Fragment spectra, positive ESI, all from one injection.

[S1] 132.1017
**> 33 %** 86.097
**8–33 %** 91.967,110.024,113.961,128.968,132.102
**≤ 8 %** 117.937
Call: Likely formula C6H13NO2 ([M+H]+, ion C6H14NO2+). Class: Carboxylic acids and derivatives. (p = 0.98). It comes off at 456 s.
Assigned peaks: 86.097 C5H12N+ (CH2O2 lost); 132.102 precursor
Chance of each structure for C6H13NO2 [M+H]+: Isoleucine, CCC(C)C(N)C(=O)O 0.19; Leucine, CC(C)CC(N)C(=O)O 0.05; something else 0.76

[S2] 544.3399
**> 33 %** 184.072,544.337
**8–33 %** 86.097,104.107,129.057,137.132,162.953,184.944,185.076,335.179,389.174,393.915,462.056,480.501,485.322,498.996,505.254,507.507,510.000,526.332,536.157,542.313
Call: Fragments are those of a lysophosphatidylcholine. Mass fits LPC 20:4, C28H50NO7P, as [M+H]+. The chain is known only by its carbons and double bonds. It comes off at 457 s.
Assigned peaks: 86.097 C5H12N+; 104.107 C5H14NO+; 129.057 C9H7N+•; 137.132 C10H17+; 184.072 C9H12O4+•; 389.174 C18H30O7P+; 544.337 precursor

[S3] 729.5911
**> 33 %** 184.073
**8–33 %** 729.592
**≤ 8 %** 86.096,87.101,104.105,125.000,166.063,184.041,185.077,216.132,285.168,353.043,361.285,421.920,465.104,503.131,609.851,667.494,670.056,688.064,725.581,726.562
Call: [M+H]+ of SM 36:2;O2, C41H81N2O6P (rule-based lipid annotation). It comes off at 459 s.
Assigned peaks: 184.073 C5H15NO4P+; 729.592 precursor

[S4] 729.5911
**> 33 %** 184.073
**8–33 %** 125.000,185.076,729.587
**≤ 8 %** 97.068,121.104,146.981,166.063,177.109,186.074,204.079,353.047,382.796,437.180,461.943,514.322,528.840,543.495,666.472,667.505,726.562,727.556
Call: Level 3: SM 36:2;O2 | C41H81N2O6P | [M+H]+. It comes off at 460 s.
Assigned peaks: 125.000 C2H6O4P+; 184.073 C5H15NO4P+; 729.587 precursor

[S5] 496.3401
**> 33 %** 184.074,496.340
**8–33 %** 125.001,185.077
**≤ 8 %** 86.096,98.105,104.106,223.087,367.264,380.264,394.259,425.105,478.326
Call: Composition C24H51NO7P+; not identified further. Class: Glycerophospholipids. (p = 0.99). It comes off at 462 s.
Assigned peaks: 86.096 C5H12N+; 184.074 C5H15NO4P+; 496.340 precursor

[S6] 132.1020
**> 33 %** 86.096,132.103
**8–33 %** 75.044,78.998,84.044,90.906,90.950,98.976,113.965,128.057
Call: Likely formula C6H13NO2 ([M+H]+, ion C6H14NO2+). Class: Carboxylic acids and derivatives. (p = 0.94). It comes off at 468 s.
Assigned peaks: 75.044 C3H7O2+ (C3H7N lost); 84.044 C4H6NO+ (C2H8O lost); 86.096 C5H12N+ (CH2O2 lost); 132.103 precursor
Chance of each structure for C6H13NO2 [M+H]+: Leucine, CC(C)CC(N)C(=O)O 0.28; Isoleucine, CCC(C)C(N)C(=O)O 0.06; something else 0.66

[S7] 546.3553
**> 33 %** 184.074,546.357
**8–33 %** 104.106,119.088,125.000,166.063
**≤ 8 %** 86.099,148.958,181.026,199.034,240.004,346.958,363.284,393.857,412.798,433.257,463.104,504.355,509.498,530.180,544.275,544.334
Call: Lipid: LPC 20:3 (C28H52NO7P, [M+H]+). It comes off at 474 s.
Assigned peaks: 104.106 C5H14NO+; 125.000 C2H6O4P+; 166.063 C5H13NO3P+; 181.026 C5H10O5P+; 184.074 C5H15NO4P+; 546.357 precursor

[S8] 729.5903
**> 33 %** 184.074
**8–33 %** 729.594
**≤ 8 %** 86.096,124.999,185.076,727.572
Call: [M+H]+ of SM 36:2;O2, C41H81N2O6P (rule-based lipid annotation). Sum composition; the individual chains are not resolved. It comes off at 482 s.
Assigned peaks: 184.074 C5H15NO4P+; 729.594 precursor

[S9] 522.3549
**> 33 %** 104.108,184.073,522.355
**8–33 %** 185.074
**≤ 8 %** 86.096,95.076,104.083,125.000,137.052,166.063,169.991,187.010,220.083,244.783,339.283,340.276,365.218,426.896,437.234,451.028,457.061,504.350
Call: LPC 18:1, C26H52NO7P, [M+H]+; lysophosphatidylcholine by its class-specific fragments. It comes off at 482 s.
Assigned peaks: 86.096 C5H12N+; 104.108 C5H14NO+; 125.000 C2H6O4P+; 166.063 C5H13NO3P+; 184.073 C5H15NO4P+; 522.355 precursor

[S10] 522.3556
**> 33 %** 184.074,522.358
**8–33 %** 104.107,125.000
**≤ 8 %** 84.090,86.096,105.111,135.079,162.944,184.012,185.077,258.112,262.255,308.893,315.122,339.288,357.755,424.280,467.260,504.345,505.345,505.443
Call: [M+H]+ of LPC 18:1, C26H52NO7P (rule-based lipid annotation). It comes off at 483 s.
Assigned peaks: 86.096 C5H12N+; 104.107 C5H14NO+; 125.000 C2H6O4P+; 184.074 C5H15NO4P+; 504.345 C26H51NO6P+ (H2O lost); 522.358 precursor

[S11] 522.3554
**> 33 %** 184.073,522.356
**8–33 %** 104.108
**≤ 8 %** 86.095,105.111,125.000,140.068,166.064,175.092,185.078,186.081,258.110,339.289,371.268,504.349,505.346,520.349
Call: Level 3: LPC 18:1 | C26H52NO7P | [M+H]+. Double-bond position and branching are not determined. It comes off at 485 s.
Assigned peaks: 104.108 C5H14NO+; 125.000 C2H6O4P+; 184.073 C5H15NO4P+; 522.356 precursor

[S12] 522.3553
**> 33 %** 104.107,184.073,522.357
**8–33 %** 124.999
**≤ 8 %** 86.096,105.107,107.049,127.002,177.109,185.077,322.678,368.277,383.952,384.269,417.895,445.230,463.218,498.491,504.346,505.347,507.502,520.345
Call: lysophosphatidylcholine; LPC 18:1; C26H52NO7P; [M+H]+. It comes off at 486 s.
Assigned peaks: 86.096 C5H12N+; 104.107 C5H14NO+; 124.999 C2H6O4P+; 184.073 C5H15NO4P+; 504.346 C26H51NO6P+ (H2O lost); 522.357 precursor

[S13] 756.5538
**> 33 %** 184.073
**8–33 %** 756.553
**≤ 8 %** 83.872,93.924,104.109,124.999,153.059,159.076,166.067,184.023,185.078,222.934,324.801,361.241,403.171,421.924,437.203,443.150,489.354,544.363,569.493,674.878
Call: phosphatidylcholine; PC 34:3; C42H78NO8P; [M+H]+. It comes off at 490 s.
Assigned peaks: 124.999 C2H6O4P+; 184.073 C5H15NO4P+; 756.553 precursor

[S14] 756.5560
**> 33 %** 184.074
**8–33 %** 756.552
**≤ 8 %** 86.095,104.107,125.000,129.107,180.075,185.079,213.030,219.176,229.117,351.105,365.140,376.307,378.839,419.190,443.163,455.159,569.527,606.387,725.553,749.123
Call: phosphatidylcholine; PC 34:3; C42H78NO8P; [M+H]+. It comes off at 495 s.
Assigned peaks: 86.095 C5H12N+; 184.074 C5H15NO4P+; 756.552 precursor

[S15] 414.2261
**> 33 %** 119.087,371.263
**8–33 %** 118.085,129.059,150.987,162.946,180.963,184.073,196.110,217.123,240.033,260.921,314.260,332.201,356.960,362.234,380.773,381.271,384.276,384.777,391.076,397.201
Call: No annotation. It comes off at 497 s.

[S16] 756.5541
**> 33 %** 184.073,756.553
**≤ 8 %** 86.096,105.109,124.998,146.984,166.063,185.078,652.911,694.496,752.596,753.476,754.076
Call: phosphatidylcholine; PC 34:3; C42H78NO8P; [M+H]+. It comes off at 497 s.
Assigned peaks: 184.073 C5H15NO4P+; 756.553 precursor

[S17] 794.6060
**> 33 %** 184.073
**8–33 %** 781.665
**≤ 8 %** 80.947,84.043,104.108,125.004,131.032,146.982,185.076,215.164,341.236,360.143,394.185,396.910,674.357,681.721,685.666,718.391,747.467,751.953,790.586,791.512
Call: [M+H]+ of PC O-38:5, C46H84NO7P. (p = 0.91). It comes off at 498 s.
Assigned peaks: 104.108 C5H14NO+; 184.073 C5H15NO4P+; 215.164 C12H23O3+

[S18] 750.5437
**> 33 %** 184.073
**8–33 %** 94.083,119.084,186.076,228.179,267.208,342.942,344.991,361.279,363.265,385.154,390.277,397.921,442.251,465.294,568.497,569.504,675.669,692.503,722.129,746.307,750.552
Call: Tentative composition C43H77NO7P+. (p = 0.81). It comes off at 500 s.
Assigned peaks: 184.073 C5H15NO4P+; 267.208 C13H32O3P+; 363.265 C19H40O4P+; 385.154 C22H26O4P+; 569.504 C35H70O3P+; 692.503 C40H71NO6P+ (C3H6O lost); 750.552 precursor

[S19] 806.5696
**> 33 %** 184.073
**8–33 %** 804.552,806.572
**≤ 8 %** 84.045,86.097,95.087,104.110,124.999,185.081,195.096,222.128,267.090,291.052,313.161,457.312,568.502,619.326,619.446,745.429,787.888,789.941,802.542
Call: PC 38:6, C46H80NO8P, [M+H]+; phosphatidylcholine by its class-specific fragments. Sum composition; the individual chains are not resolved. It comes off at 504 s.
Assigned peaks: 86.097 C5H12N+; 124.999 C2H6O4P+; 184.073 C5H15NO4P+; 185.081 C9H13O4+; 806.572 precursor

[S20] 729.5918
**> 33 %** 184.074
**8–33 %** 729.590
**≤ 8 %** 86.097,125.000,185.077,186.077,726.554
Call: Level 3: SM 36:2;O2 | C41H81N2O6P | [M+H]+. It comes off at 508 s.
Assigned peaks: 125.000 C2H6O4P+; 184.074 C5H15NO4P+; 729.590 precursor

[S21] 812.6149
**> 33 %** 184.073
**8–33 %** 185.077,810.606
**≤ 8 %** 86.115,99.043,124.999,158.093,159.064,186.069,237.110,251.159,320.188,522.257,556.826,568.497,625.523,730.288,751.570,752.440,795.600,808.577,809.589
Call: [M+H]+ of PC 38:3, C46H86NO8P (rule-based lipid annotation). Sum composition; the individual chains are not resolved. It comes off at 510 s.
Assigned peaks: 124.999 C2H6O4P+; 184.073 C5H15NO4P+

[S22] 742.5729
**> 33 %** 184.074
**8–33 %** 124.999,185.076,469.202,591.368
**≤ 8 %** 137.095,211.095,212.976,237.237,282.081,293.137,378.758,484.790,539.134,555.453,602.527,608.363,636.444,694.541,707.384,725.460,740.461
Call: [M+H]+ of PC O-34:3, C42H80NO7P (rule-based lipid annotation). Sum composition; the individual chains are not resolved. It comes off at 514 s.
Assigned peaks: 124.999 C2H6O4P+; 184.074 C5H15NO4P+; 555.453 C33H64O4P+; 602.527 C35H73NO4P+

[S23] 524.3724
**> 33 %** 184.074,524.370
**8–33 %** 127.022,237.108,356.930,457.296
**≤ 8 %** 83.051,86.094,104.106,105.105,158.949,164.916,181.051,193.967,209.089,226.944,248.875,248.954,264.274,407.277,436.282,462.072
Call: lysophosphatidylcholine; LPC 18:0; C26H54NO7P; [M+H]+. It comes off at 515 s.
Assigned peaks: 184.074 C5H15NO4P+; 436.282 C21H43NO6P+ (C5H12O lost); 524.370 precursor

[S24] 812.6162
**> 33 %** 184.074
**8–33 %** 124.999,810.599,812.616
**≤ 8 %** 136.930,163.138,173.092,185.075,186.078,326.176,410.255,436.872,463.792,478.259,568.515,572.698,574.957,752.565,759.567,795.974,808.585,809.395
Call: Level 3: PC 38:3 | C46H86NO8P | [M+H]+. It comes off at 517 s.
Assigned peaks: 124.999 C2H6O4P+; 184.074 C5H15NO4P+; 812.616 precursor

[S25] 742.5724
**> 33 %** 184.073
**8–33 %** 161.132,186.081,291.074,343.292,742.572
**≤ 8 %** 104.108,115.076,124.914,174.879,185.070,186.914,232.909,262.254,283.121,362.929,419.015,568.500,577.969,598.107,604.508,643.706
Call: ether phosphatidylcholine; PC O-34:3; C42H80NO7P; [M+H]+. It comes off at 517 s.
Assigned peaks: 104.108 C5H14NO+; 115.076 C6H11O2+; 161.132 C12H17+; 184.073 C5H15NO4P+; 262.254 C18H32N+; 742.572 precursor

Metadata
Instrument: maXis 4G
Run type: blank
Study: Nobel twin study blood plasma
Keywords: blood, serum, twins, NAFLD, Cirrhosis
